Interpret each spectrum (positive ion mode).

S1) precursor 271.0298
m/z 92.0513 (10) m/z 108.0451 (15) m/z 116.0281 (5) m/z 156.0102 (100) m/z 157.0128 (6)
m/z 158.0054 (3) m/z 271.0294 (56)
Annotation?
C9H10N4O2S2, seen as [M+H]+. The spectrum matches sulfamethizole, Cc1nnc(NS(=O)(=O)c2ccc(N)cc2)s1 (MSI level 2). Class: Benzenoids > Benzene and substituted derivatives. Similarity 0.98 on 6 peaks. tR 2.2 min.
Annotated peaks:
- m/z 108.0451 C6H6NO+
- m/z 116.0281 C3H6N3S+
- m/z 271.0294 C9H11N4O2S2+ precursor

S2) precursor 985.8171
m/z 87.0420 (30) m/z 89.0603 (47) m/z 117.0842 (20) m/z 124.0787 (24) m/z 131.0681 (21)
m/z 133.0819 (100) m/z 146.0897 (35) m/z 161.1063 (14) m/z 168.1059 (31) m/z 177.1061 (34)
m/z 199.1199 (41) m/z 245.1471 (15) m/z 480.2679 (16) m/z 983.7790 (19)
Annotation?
No annotation. tR 4.4 min.

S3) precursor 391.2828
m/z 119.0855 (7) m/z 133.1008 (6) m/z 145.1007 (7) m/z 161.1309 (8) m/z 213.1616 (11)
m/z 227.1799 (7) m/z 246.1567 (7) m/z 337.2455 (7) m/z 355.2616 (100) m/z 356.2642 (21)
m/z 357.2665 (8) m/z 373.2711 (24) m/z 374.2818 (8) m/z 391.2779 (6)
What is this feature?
Ion formula C24H39O4+; adduct and structure open. Likely class: Steroids and steroid derivatives. (p = 1.00). tR 4.5 min.
Annotated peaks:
- m/z 119.0855 C9H11+
- m/z 133.1008 C10H13+
- m/z 145.1007 C11H13+
- m/z 227.1799 C17H23+
- m/z 355.2616 C24H35O2+ loss of 2 H2O
- m/z 373.2711 C24H37O3+ loss of H2O

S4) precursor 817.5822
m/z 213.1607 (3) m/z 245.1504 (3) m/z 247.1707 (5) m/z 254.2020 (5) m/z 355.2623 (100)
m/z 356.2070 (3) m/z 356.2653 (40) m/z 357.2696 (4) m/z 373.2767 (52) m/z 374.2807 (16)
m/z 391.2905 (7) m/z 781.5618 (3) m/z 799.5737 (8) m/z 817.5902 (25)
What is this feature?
Ion formula C48H81O10+; adduct and structure open. Likely class: Steroids and steroid derivatives. (p = 1.00). tR 4.5 min.
Annotated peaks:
- m/z 247.1707 C16H23O2+
- m/z 355.2623 C24H35O2+
- m/z 373.2767 C24H37O3+
- m/z 799.5737 C48H79O9+ loss of H2O
- m/z 817.5902 C48H81O10+ precursor
Possible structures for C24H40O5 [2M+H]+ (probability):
- cholic acid, CC(CCC(=O)O)C1CCC2C3C(O)CC4CC(O)CCC4(C)C3CC(O)C12C, p=30%
- not listed, p=70%

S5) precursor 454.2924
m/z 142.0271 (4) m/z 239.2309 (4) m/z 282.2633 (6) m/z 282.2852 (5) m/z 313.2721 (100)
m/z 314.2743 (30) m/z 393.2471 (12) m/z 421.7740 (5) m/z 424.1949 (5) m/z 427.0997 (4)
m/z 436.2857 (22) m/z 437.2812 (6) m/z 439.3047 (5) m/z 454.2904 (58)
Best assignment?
Fragments are those of a lysophosphatidylethanolamine. Mass fits LPE 16:0, C21H44NO7P, as [M+H]+. tR 5.9 min.
Annotated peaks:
- m/z 142.0271 C2H9NO4P+
- m/z 313.2721 C19H37O3+
- m/z 436.2857 C21H43NO6P+ loss of H2O
- m/z 454.2904 C21H45NO7P+ precursor

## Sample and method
Source: Homo sapiens
Mass spectrometer: impact
Sample metadata: time: day 12; material: feces; method: C18 reverse phase, ESI positive, Maxis Impact HD; extract: ethanol-water (9:1); clinical group: healthy
Project: Malawi Legume Study
